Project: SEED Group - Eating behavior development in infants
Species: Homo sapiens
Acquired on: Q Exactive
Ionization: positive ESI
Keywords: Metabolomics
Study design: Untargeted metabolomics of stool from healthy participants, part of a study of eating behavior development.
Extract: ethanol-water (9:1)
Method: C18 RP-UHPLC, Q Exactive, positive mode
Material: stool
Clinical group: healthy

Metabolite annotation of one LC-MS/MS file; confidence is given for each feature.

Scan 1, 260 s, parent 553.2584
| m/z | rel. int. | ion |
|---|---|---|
| 60.0812 | 22 | C3H10N+ |
| 67.0546 | 16 | C5H7+ |
| 79.0542 | 20 | C6H7+ |
| 81.0700 | 33 | C6H9+ |
| 85.0285 | 26 | C4H5O2+ |
| 87.0441 | 16 | C4H7O2+ |
| 89.0596 | 42 |  |
| 91.0543 | 17 | C7H7+ |
| 93.0699 | 27 | C7H9+ |
| 95.0855 | 30 | C7H11+ |
| 105.0698 | 31 | C8H9+ |
| 107.0854 | 35 | C8H11+ |
| 109.1013 | 25 | C8H13+ |
| 119.0855 | 16 | C9H11+ |
| 121.1010 | 16 | C9H13+ |
| 130.0865 | 23 | C6H12NO2+ |
| 133.0858 | 30 |  |
| 133.1012 | 47 |  |
| 135.1171 | 16 | C10H15+ |
| 144.1015 | 21 | C7H14NO2+ |
| 145.1007 | 18 | C11H13+ |
| 162.1122 | 68 | C7H16NO3+ |
| 244.0270 | 51 | C9H10NO5S+ |
| 374.1434 | 20 |  |
| 392.1527 | 98 | C20H26NO5S+ |
| 406.2962 | 29 | C24H40NO4+ |
| 494.1858 | 24 | C24H32NO8S+ (C3H9N lost) |
| 553.2561 | 100 | C27H41N2O8S+ precursor |
ID: C27H41N2O8S+; most likely C27H40N2O8S as [M+H]+. No structure assigned.

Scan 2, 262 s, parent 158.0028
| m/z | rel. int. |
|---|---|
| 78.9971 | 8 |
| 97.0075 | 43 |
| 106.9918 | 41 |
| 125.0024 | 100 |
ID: No annotation.

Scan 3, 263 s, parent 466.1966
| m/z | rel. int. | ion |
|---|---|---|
| 81.0700 | 3 | C6H9+ |
| 89.0596 | 4 |  |
| 95.0854 | 4 | C7H11+ |
| 147.1168 | 3 | C11H15+ |
| 163.0865 | 20 | C9H11N2O+ |
| 189.1019 | 7 | C11H13N2O+ |
| 212.0936 | 4 | C13H12N2O+• |
| 225.1020 | 7 | C14H13N2O+ |
| 239.1178 | 8 | C15H15N2O+ |
| 253.1948 | 4 | C19H25+ |
| 267.1118 | 3 | C16H15N2O2+ |
| 271.1069 | 4 | C15H15N2O3+ |
| 285.1227 | 24 | C16H17N2O3+ |
| 297.1223 | 10 | C17H17N2O3+ |
| 304.1171 | 30 | C16H18NO5+ |
| 319.1282 | 10 | C16H19N2O5+ |
| 331.1275 | 3 | C17H19N2O5+ |
| 333.1462 | 4 | C20H19N3O2+• |
| 343.1285 | 7 | C18H19N2O5+ |
| 389.1488 | 8 | C23H21N2O4+ (C2H7NO2 lost) |
| 391.1524 | 7 |  |
| 392.1597 | 4 | C22H22N3O4+ (C3H6O2 lost) |
| 393.1673 | 5 | C22H23N3O4+• |
| 406.1759 | 23 | C23H24N3O4+ (C2H4O2 lost) |
| 448.1859 | 4 | C25H26N3O5+ (H2O lost) |
| 449.1703 | 4 | C25H25N2O6+ (NH3 lost) |
| 451.1743 | 4 | C24H25N3O6+• |
| 466.1967 | 100 | C25H28N3O6+ precursor |
ID: C25H28N3O6+; most likely C25H27N3O6 as [M+H]+. No structure assigned. Class: Tetrapyrroles and derivatives.
Candidates for C25H27N3O6 [M+H]+, with the chance of each: Uroerythrin, C=CC1=C(C)C(=O)N=C1C=c1[nH]c(=Cc2[nH]c(O)c(C)c2CCC(=O)O)c(CCC(=O)O)c1C, p=0.29; C=CC1=C(C)C(=Cc2[nH]c(C=C3NC(=O)C(C)=C3CCC(=O)O)c(CCC(=O)O)c2C)NC1=O, p=0.25; something else, p=0.46

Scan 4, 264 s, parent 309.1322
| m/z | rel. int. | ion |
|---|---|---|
| 85.0284 | 12 | C4H5O2+ |
| 171.0801 | 19 | C12H11O+ |
| 175.0752 | 12 | C11H11O2+ |
| 179.0698 | 13 | C10H11O3+ |
| 189.0547 | 16 | C11H9O3+ |
| 189.0908 | 25 | C12H13O2+ |
| 195.0648 | 15 | C10H11O4+ |
| 195.1014 | 37 | C11H15O3+ |
| 197.0806 | 60 | C10H13O4+ |
| 199.0751 | 48 | C13H11O2+ |
| 203.1064 | 22 | C13H15O2+ |
| 211.0599 | 18 | C10H11O5+ (C6H10O lost) |
| 213.0910 | 15 | C14H13O2+ (C2H8O4 lost) |
| 217.0859 | 55 | C13H13O3+ (C3H8O3 lost) |
| 221.0810 | 20 | C12H13O4+ (C4H8O2 lost) |
| 227.0702 | 25 | C14H11O3+ (C2H10O3 lost) |
| 231.1014 | 100 | C14H15O3+ (C2H6O3 lost) |
| 235.0962 | 15 | C13H15O4+ (C3H6O2 lost) |
| 241.0857 | 17 | C15H13O3+ (CH8O3 lost) |
| 245.0803 | 13 | C14H13O4+ (C2H8O2 lost) |
| 247.0961 | 21 | C14H15O4+ (C2H6O2 lost) |
| 249.1116 | 20 | C14H17O4+ (C2H4O2 lost) |
| 259.0960 | 81 | C15H15O4+ (CH6O2 lost) |
| 263.1273 | 52 | C15H19O4+ (CH2O2 lost) |
| 273.1116 | 20 | C16H17O4+ (2 H2O lost) |
| 277.1064 | 32 | C15H17O5+ (CH4O lost) |
| 291.1219 | 100 | C16H19O5+ (H2O lost) |
| 309.1320 | 16 | C16H21O6+ precursor |
ID: C16H21O6+; most likely C16H20O6 as [M+H]+. No structure assigned. Class: Prenol lipids.
Candidates for C16H20O6 [M+H]+, with the chance of each: COC1=C(OC)C(=O)C(CCC2(C)CCC(=O)O2)=C(C)C1=O, p=0.30; COC1=C(OC)C(=O)C(CC=C(C)CCC(=O)O)=C(C)C1=O, p=0.17; COCC12C(=O)C(OC)=CC(=O)C1CC=C(C)C2CC(=O)O, p=0.09; C=CCC1=C(C(C)(C)CC(=O)O)C(=O)C(OC)=C(OC)C1=O, p=0.04; something else, p=0.40

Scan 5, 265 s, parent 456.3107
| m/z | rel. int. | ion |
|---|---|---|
| 81.0699 | 5 | C6H9+ |
| 95.0854 | 4 | C7H11+ |
| 105.0698 | 5 | C8H9+ |
| 107.0854 | 4 | C8H11+ |
| 119.0854 | 4 | C9H11+ |
| 133.1010 | 5 |  |
| 143.1066 | 20 | C8H15O2+ |
| 147.1167 | 5 | C11H15+ |
| 158.0962 | 5 | C11H12N+ |
| 160.1120 | 26 | C11H14N+ |
| 172.1119 | 100 | C12H14N+ |
| 173.1153 | 5 |  |
| 186.1274 | 9 | C13H16N+ |
| 198.1271 | 4 | C14H16N+ |
| 456.3104 | 74 | C28H42NO4+ precursor |
ID: Best ion formula, uncertain: C28H42NO4+.

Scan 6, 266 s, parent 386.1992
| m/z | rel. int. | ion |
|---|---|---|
| 67.0545 | 23 | C5H7+ |
| 69.0701 | 42 | C5H9+ |
| 70.0654 | 34 | C4H8N+ |
| 81.0700 | 38 | C6H9+ |
| 85.0285 | 24 | C4H5O2+ |
| 86.0965 | 63 | C5H12N+ |
| 88.0393 | 33 | C3H6NO2+ |
| 91.0541 | 22 | C7H7+ |
| 93.0698 | 33 | C7H9+ |
| 95.0854 | 35 | C7H11+ |
| 105.0697 | 26 | C8H9+ |
| 107.0855 | 28 | C8H11+ |
| 109.1012 | 18 | C8H13+ |
| 114.0549 | 48 | C5H8NO2+ |
| 119.0854 | 25 | C9H11+ |
| 121.1011 | 18 | C9H13+ |
| 124.0757 | 27 | C7H10NO+ |
| 131.0853 | 22 | C10H11+ |
| 132.0113 | 38 | C4H6NO2S+ |
| 133.1010 | 18 |  |
| 145.1012 | 24 | C11H13+ |
| 147.1167 | 26 | C11H15+ |
| 159.1168 | 18 | C12H15+ |
| 160.0604 | 100 | C6H10NO4+ |
| 166.0861 | 18 | C9H12NO2+ |
| 270.1516 | 20 | C14H24NO2S+ |
| 308.1679 | 22 | C17H26NO2S+ (C2H6O3 lost) |
| 322.1831 | 27 | C18H28NO2S+ (CH2O2 + H2O lost) |
ID: Best ion formula, uncertain: C19H32NO5S+.

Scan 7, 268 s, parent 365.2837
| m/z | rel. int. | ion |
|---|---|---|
| 81.0700 | 14 | C6H9+ |
| 83.0856 | 13 | C6H11+ |
| 93.0699 | 13 | C7H9+ |
| 95.0855 | 27 | C7H11+ |
| 113.0959 | 13 | C7H13O+ |
| 121.1010 | 11 | C9H13+ |
| 132.0114 | 14 |  |
| 143.0854 | 42 | C11H11+ |
| 145.1011 | 39 | C11H13+ |
| 157.1012 | 18 | C12H13+ |
| 159.1167 | 11 | C12H15+ |
| 169.1010 | 51 | C13H13+ |
| 171.1166 | 12 | C13H15+ |
| 183.1167 | 27 | C14H15+ |
| 195.1167 | 19 | C15H15+ |
| 197.1323 | 16 | C15H17+ |
| 209.1327 | 12 | C16H17+ |
| 223.1482 | 13 | C17H19+ |
| 225.1639 | 29 | C17H21+ |
| 239.1794 | 19 | C18H23+ |
| 251.1790 | 27 | C19H23+ |
| 257.1895 | 13 | C18H25O+ |
| 265.1948 | 19 | C20H25+ |
| 283.2050 | 74 | C20H27O+ (C6H10 lost) |
| 297.2202 | 17 | C21H29O+ (C5H8 lost) |
| 309.2202 | 18 | C22H29O+ (C4H8 lost) |
| 347.2731 | 18 | C26H35+ (H2O lost) |
| 365.2837 | 100 | C26H37O+ precursor |
ID: The ion is C26H37O+.

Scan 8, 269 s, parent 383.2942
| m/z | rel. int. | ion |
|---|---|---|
| 81.0700 | 47 | C6H9+ |
| 85.0284 | 22 | C4H5O2+ |
| 86.0964 | 26 |  |
| 93.0699 | 39 | C7H9+ |
| 95.0855 | 90 | C7H11+ |
| 105.0699 | 25 | C8H9+ |
| 107.0855 | 29 | C8H11+ |
| 109.1012 | 33 | C8H13+ |
| 119.0856 | 30 | C9H11+ |
| 121.1010 | 25 | C9H13+ |
| 133.1011 | 29 |  |
| 135.1169 | 24 | C10H15+ |
| 143.0853 | 23 | C11H11+ |
| 145.1011 | 40 | C11H13+ |
| 147.1168 | 28 | C11H15+ |
| 157.1011 | 22 | C12H13+ |
| 159.1167 | 30 | C12H15+ |
| 166.0861 | 25 |  |
| 169.1011 | 32 | C13H13+ |
| 183.1167 | 22 | C14H15+ |
| 187.1479 | 23 | C14H19+ |
| 225.1640 | 26 | C17H21+ |
| 239.1793 | 44 | C18H23+ |
| 251.1792 | 61 | C19H23+ |
| 265.1945 | 23 | C20H25+ |
| 347.2734 | 63 | C26H35+ (2 H2O lost) |
| 365.2838 | 86 | C26H37O+ (H2O lost) |
| 383.2940 | 100 | C26H39O2+ precursor |
ID: The ion is best explained as C26H39O2+.

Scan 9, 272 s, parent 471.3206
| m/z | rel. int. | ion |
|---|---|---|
| 81.0699 | 9 | C6H9+ |
| 84.0808 | 7 | C5H10N+ |
| 85.0648 | 5 | C5H9O+ |
| 86.0964 | 9 | C5H12N+ |
| 89.0597 | 5 |  |
| 95.0854 | 6 | C7H11+ |
| 107.0854 | 6 | C8H11+ |
| 109.0759 | 13 | C6H9N2+ |
| 109.1011 | 5 | C8H13+ |
| 110.0840 | 4 |  |
| 119.0856 | 4 | C9H11+ |
| 123.0915 | 11 | C7H11N2+ |
| 123.1166 | 9 | C9H15+ |
| 165.0910 | 4 | C10H13O2+ |
| 180.1016 | 5 | C10H14NO2+ |
| 202.1072 | 10 | C9H16NO4+ |
| 324.2162 | 5 | C18H30NO4+ |
| 346.1640 | 5 |  |
| 371.2174 | 11 |  |
| 386.2693 | 4 | C24H36NO3+ (C4H7NO lost) |
| 417.2885 | 14 | C28H37N2O+ (3 H2O lost) |
| 435.3002 | 100 | C28H39N2O2+ (2 H2O lost) |
| 436.3036 | 12 |  |
| 453.3104 | 55 | C28H41N2O3+ (H2O lost) |
| 454.3170 | 8 |  |
ID: Best ion formula, uncertain: C28H43N2O4+. This ion alone may not settle the call.

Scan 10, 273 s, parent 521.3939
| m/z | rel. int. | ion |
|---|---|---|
| 72.0810 | 16 | C4H10N+ |
| 81.0699 | 14 | C6H9+ |
| 85.0284 | 16 | C4H5O2+ |
| 88.0394 | 9 | C3H6NO2+ |
| 89.0596 | 18 |  |
| 93.0698 | 10 | C7H9+ |
| 95.0854 | 14 | C7H11+ |
| 105.0697 | 8 | C8H9+ |
| 107.0854 | 12 | C8H11+ |
| 109.1012 | 9 | C8H13+ |
| 114.0912 | 66 | C6H12NO+ |
| 116.0705 | 15 | C5H10NO2+ |
| 118.0861 | 8 | C5H12NO2+ |
| 119.0855 | 9 | C9H11+ |
| 121.1009 | 8 | C9H13+ |
| 126.0219 | 9 |  |
| 131.1178 | 100 | C6H15N2O+ |
| 133.0858 | 9 |  |
| 133.1009 | 9 |  |
| 145.1010 | 12 | C11H13+ |
| 159.1167 | 12 | C12H15+ |
| 213.1616 | 21 |  |
| 319.2420 | 11 |  |
| 337.2518 | 22 |  |
| 467.3632 | 70 | C30H47N2O2+ (3 H2O lost) |
| 485.3752 | 19 | C30H49N2O3+ (2 H2O lost) |
| 503.3869 | 9 |  |
| 504.3140 | 12 |  |
ID: C30H53N2O5+; most likely C30H52N2O5 as [M+H]+. No structure assigned. Class: Steroids and steroid derivatives.

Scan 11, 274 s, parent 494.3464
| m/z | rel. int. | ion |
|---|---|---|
| 81.0699 | 6 | C6H9+ |
| 86.0600 | 75 | C4H8NO+ |
| 87.0440 | 16 | C4H7O2+ |
| 88.0757 | 7 | C4H10NO+ |
| 95.0854 | 6 | C7H11+ |
| 104.0705 | 69 | C4H10NO2+ |
| 107.0854 | 7 | C8H11+ |
| 119.0856 | 5 | C9H11+ |
| 133.1010 | 5 |  |
| 145.1011 | 6 | C11H13+ |
| 147.1166 | 6 | C11H15+ |
| 157.1010 | 5 | C12H13+ |
| 159.1168 | 10 | C12H15+ |
| 171.1168 | 5 | C13H15+ |
| 186.1123 | 28 | C9H16NO3+ |
| 199.1479 | 9 | C15H19+ |
| 209.1323 | 21 | C16H17+ |
| 211.1478 | 6 | C16H19+ |
| 213.1636 | 15 | C16H21+ |
| 227.1433 | 15 | C16H19O+ |
| 227.1786 | 11 | C17H23+ |
| 241.1951 | 6 | C18H25+ |
| 319.2416 | 24 |  |
| 337.2520 | 44 |  |
| 440.3157 | 100 | C28H42NO3+ (3 H2O lost) |
| 441.3189 | 11 |  |
| 458.3261 | 23 | C28H44NO4+ (2 H2O lost) |
| 476.3375 | 10 | C28H46NO5+ (H2O lost) |
ID: C28H48NO6+; most likely C28H47NO6 as [M+H]+. No structure assigned. Class: Steroids and steroid derivatives.

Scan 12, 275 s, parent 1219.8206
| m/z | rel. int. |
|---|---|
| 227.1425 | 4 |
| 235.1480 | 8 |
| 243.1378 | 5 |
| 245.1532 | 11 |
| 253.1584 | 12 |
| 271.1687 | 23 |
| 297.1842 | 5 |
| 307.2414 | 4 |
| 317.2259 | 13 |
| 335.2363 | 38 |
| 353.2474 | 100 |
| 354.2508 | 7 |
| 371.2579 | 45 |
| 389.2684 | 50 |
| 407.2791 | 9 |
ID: Not annotated.

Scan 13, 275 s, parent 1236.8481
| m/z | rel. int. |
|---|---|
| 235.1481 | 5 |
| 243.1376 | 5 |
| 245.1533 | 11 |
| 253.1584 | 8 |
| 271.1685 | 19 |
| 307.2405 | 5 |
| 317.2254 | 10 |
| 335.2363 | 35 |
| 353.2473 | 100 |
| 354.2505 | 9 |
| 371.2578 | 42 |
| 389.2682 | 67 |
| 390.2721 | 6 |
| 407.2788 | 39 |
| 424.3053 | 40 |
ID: No annotation.

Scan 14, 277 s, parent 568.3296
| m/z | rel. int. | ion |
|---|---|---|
| 81.0699 | 31 | C6H9+ |
| 93.0698 | 23 | C7H9+ |
| 95.0854 | 40 | C7H11+ |
| 105.0697 | 22 | C8H9+ |
| 107.0854 | 31 | C8H11+ |
| 119.0854 | 22 | C9H11+ |
| 133.1009 | 23 |  |
| 143.0854 | 21 | C11H11+ |
| 145.1011 | 43 | C11H13+ |
| 147.1167 | 26 | C11H15+ |
| 157.1012 | 22 | C12H13+ |
| 159.1167 | 56 | C12H15+ |
| 171.1167 | 23 | C13H15+ |
| 185.1323 | 23 | C14H17+ |
| 199.1479 | 23 | C15H19+ |
| 211.1479 | 24 | C16H19+ |
| 213.1635 | 39 | C16H21+ |
| 225.1637 | 21 | C17H21+ |
| 227.1793 | 22 | C17H23+ |
| 253.1947 | 77 | C19H25+ |
| 283.1686 | 27 | C19H23O2+ |
| 375.2680 | 27 | C27H35O+ |
| 393.2785 | 100 | C27H37O2+ |
| 411.2888 | 23 | C27H39O3+ |
| 514.2981 | 58 | C30H44NO4S+ (3 H2O lost) |
| 532.3080 | 41 | C30H46NO5S+ (2 H2O lost) |
| 550.3186 | 29 | C30H48NO6S+ (H2O lost) |
| 568.3295 | 58 | C30H50NO7S+ precursor |
ID: The ion is C30H50NO7S+.

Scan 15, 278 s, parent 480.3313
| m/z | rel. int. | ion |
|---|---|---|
| 81.0699 | 15 | C6H9+ |
| 90.0549 | 88 | C3H8NO2+ |
| 95.0854 | 19 | C7H11+ |
| 107.0854 | 14 | C8H11+ |
| 109.1011 | 11 | C8H13+ |
| 133.1010 | 11 |  |
| 145.1012 | 15 | C11H13+ |
| 157.1012 | 13 | C12H13+ |
| 159.1167 | 18 | C12H15+ |
| 169.1010 | 12 | C13H13+ |
| 172.0967 | 26 | C8H14NO3+ |
| 199.1479 | 14 | C15H19+ |
| 209.1323 | 42 | C16H17+ |
| 211.1481 | 14 | C16H19+ |
| 213.1636 | 24 | C16H21+ |
| 223.1481 | 11 | C17H19+ |
| 225.1643 | 11 | C17H21+ |
| 227.1431 | 28 | C16H19O+ |
| 227.1786 | 15 | C17H23+ |
| 237.1638 | 12 | C18H21+ |
| 251.1790 | 26 | C19H23+ |
| 319.2417 | 46 | C24H31+ |
| 337.2520 | 83 | C24H33O+ |
| 391.2628 | 23 | C27H35O2+ (H11NO4 lost) |
| 409.2735 | 18 | C27H37O3+ (H9NO3 lost) |
| 426.2999 | 100 | C27H40NO3+ (3 H2O lost) |
| 427.2886 | 21 |  |
| 444.3107 | 15 | C27H42NO4+ (2 H2O lost) |
ID: The ion is C27H46NO6+. Class: Steroids and steroid derivatives.

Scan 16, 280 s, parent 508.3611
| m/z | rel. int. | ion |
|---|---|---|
| 60.0811 | 14 | C3H10N+ |
| 67.0545 | 6 | C5H7+ |
| 81.0699 | 12 | C6H9+ |
| 83.0492 | 9 | C5H7O+ |
| 85.0284 | 72 | C4H5O2+ |
| 95.0854 | 16 | C7H11+ |
| 100.0756 | 100 | C5H10NO+ |
| 101.0596 | 10 | C5H9O2+ |
| 107.0854 | 6 | C8H11+ |
| 109.1011 | 13 | C8H13+ |
| 118.0861 | 29 | C5H12NO2+ |
| 122.0270 | 7 |  |
| 130.0862 | 12 | C6H12NO2+ |
| 144.1018 | 10 | C7H14NO2+ |
| 200.1279 | 16 | C10H18NO3+ |
| 207.1741 | 6 | C14H23O+ |
| 209.1323 | 10 | C16H17+ |
| 213.1636 | 8 | C16H21+ |
| 225.1845 | 7 | C14H25O2+ |
| 227.1433 | 7 | C16H19O+ |
| 241.1110 | 6 |  |
| 309.2050 | 21 | C18H29O4+ |
| 310.2081 | 6 |  |
| 319.2413 | 12 |  |
| 337.2519 | 21 |  |
| 454.3312 | 56 | C29H44NO3+ (3 H2O lost) |
| 455.3345 | 7 |  |
| 472.3416 | 11 | C29H46NO4+ (2 H2O lost) |
ID: Fragments are those of a acylcarnitine. Mass fits CAR 22:4;O2, C29H49NO6, as [M+H]+.

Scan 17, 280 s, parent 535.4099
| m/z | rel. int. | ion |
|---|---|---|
| 72.0810 | 9 | C4H10N+ |
| 81.0700 | 11 | C6H9+ |
| 84.0808 | 12 | C5H10N+ |
| 85.0284 | 12 | C4H5O2+ |
| 86.0964 | 23 | C5H12N+ |
| 89.0597 | 16 |  |
| 95.0855 | 11 | C7H11+ |
| 107.0854 | 9 | C8H11+ |
| 109.1012 | 9 | C8H13+ |
| 112.0755 | 11 | C6H10NO+ |
| 119.0850 | 7 | C9H11+ |
| 121.1013 | 7 | C9H13+ |
| 128.1069 | 47 | C7H14NO+ |
| 130.0862 | 35 | C6H12NO2+ |
| 133.1010 | 7 |  |
| 135.1166 | 7 | C10H15+ |
| 145.1017 | 6 | C11H13+ |
| 145.1334 | 100 | C7H17N2O+ |
| 147.1168 | 7 | C11H15+ |
| 159.1166 | 8 | C12H15+ |
| 209.1322 | 7 | C16H17+ |
| 213.1635 | 7 | C16H21+ |
| 227.1762 | 16 | C12H23N2O2+ |
| 319.2411 | 9 |  |
| 337.2520 | 22 |  |
| 481.3784 | 59 | C31H49N2O2+ (3 H2O lost) |
| 482.3796 | 7 |  |
| 499.3895 | 16 | C31H51N2O3+ (2 H2O lost) |
ID: C31H55N2O5+; most likely C31H54N2O5 as [M+H]+. No structure assigned.

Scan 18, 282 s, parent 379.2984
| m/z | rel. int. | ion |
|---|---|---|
| 81.0699 | 24 | C6H9+ |
| 83.0856 | 15 | C6H11+ |
| 86.0964 | 12 |  |
| 93.0698 | 26 | C7H9+ |
| 95.0854 | 24 | C7H11+ |
| 109.1012 | 17 | C8H13+ |
| 121.1011 | 35 | C9H13+ |
| 124.0756 | 16 |  |
| 143.0855 | 49 | C11H11+ |
| 145.1011 | 87 | C11H13+ |
| 157.1011 | 17 | C12H13+ |
| 159.1168 | 20 | C12H15+ |
| 169.1011 | 43 | C13H13+ |
| 169.1222 | 20 |  |
| 171.1167 | 74 | C13H15+ |
| 183.1168 | 28 | C14H15+ |
| 185.1322 | 14 | C14H17+ |
| 197.1323 | 27 | C15H17+ |
| 199.1481 | 17 | C15H19+ |
| 223.1483 | 12 | C17H19+ |
| 225.1638 | 49 | C17H21+ |
| 251.1791 | 24 | C19H23+ |
| 253.1949 | 17 | C19H25+ |
| 297.2204 | 50 | C21H29O+ (C6H10 lost) |
| 311.2360 | 13 | C22H31O+ (C5H8 lost) |
| 323.2361 | 16 | C23H31O+ (C4H8 lost) |
| 361.2870 | 14 |  |
| 379.2986 | 100 | C27H39O+ precursor |
ID: Formula only (level 4): ion C27H39O+; adduct uncertain.

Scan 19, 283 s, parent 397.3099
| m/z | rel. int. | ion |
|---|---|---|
| 69.0701 | 14 | C5H9+ |
| 81.0700 | 37 | C6H9+ |
| 93.0698 | 22 | C7H9+ |
| 95.0855 | 35 | C7H11+ |
| 107.0854 | 20 | C8H11+ |
| 109.1011 | 80 | C8H13+ |
| 121.1011 | 36 | C9H13+ |
| 133.1011 | 15 |  |
| 135.1168 | 14 | C10H15+ |
| 143.0854 | 15 | C11H11+ |
| 145.1011 | 20 | C11H13+ |
| 157.1013 | 17 | C12H13+ |
| 159.1167 | 21 | C12H15+ |
| 169.1011 | 24 | C13H13+ |
| 171.1166 | 17 | C13H15+ |
| 173.1323 | 14 | C13H17+ |
| 183.1166 | 17 | C14H15+ |
| 197.1324 | 25 | C15H17+ |
| 201.1636 | 16 | C15H21+ |
| 211.1479 | 21 | C16H19+ |
| 251.1790 | 30 | C19H23+ |
| 253.1948 | 31 | C19H25+ |
| 269.1896 | 16 | C19H25O+ |
| 279.2104 | 24 | C21H27+ |
| 337.1620 | 14 |  |
| 361.2887 | 34 | C27H37+ (2 H2O lost) |
| 379.2995 | 67 | C27H39O+ (H2O lost) |
| 397.3100 | 100 | C27H41O2+ precursor |
ID: The ion is C27H41O2+. Class: Steroids and steroid derivatives.

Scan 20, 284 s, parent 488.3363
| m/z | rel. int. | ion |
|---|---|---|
| 60.0811 | 12 | C3H10N+ |
| 67.0545 | 5 | C5H7+ |
| 69.0701 | 4 | C5H9+ |
| 81.0699 | 9 | C6H9+ |
| 84.0807 | 4 | C5H10N+ |
| 85.0284 | 78 | C4H5O2+ |
| 89.0596 | 4 |  |
| 93.0698 | 4 | C7H9+ |
| 95.0854 | 11 | C7H11+ |
| 105.0699 | 4 | C8H9+ |
| 107.0854 | 5 | C8H11+ |
| 109.1011 | 9 | C8H13+ |
| 119.0855 | 3 | C9H11+ |
| 121.1009 | 4 | C9H13+ |
| 123.1168 | 4 | C9H15+ |
| 130.0861 | 7 | C6H12NO2+ |
| 133.1011 | 4 |  |
| 144.1018 | 11 | C7H14NO2+ |
| 147.1166 | 3 | C11H15+ |
| 162.1124 | 3 | C7H16NO3+ |
| 207.1740 | 4 | C14H23O+ |
| 272.9578 | 4 |  |
| 309.2052 | 10 | C18H29O4+ |
| 319.1360 | 4 |  |
| 465.2523 | 5 |  |
| 470.3279 | 7 |  |
| 488.3371 | 100 | C29H46NO5+ precursor |
ID: The ion is C29H46NO5+. Class: Fatty Acyls.

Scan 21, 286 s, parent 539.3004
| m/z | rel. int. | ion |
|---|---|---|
| 142.9386 | 6 |  |
| 148.0605 | 5 |  |
| 165.0912 | 7 | C10H13O2+ |
| 405.3132 | 4 |  |
| 423.3233 | 7 |  |
| 441.3338 | 100 | C27H46NaO3+ (H2O4S lost) |
| 442.3373 | 12 |  |
| 459.3445 | 20 | C27H48NaO4+ (SO3 lost) |
ID: C27H48NaO7S+; most likely C27H48O7S as [M+Na]+. No structure assigned. Class: Steroids and steroid derivatives.

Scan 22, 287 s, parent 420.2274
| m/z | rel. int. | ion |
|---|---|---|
| 130.0651 | 27 | C9H8N+ |
| 166.0862 | 58 | C9H12NO2+ |
| 180.1018 | 19 | C10H14NO2+ |
| 291.1698 | 8 | C16H23N2O3+ |
| 295.1435 | 100 | C18H19N2O2+ |
| 296.1466 | 8 |  |
| 303.1696 | 5 | C17H23N2O3+ |
ID: Best ion formula, uncertain: C25H30N3O3+.
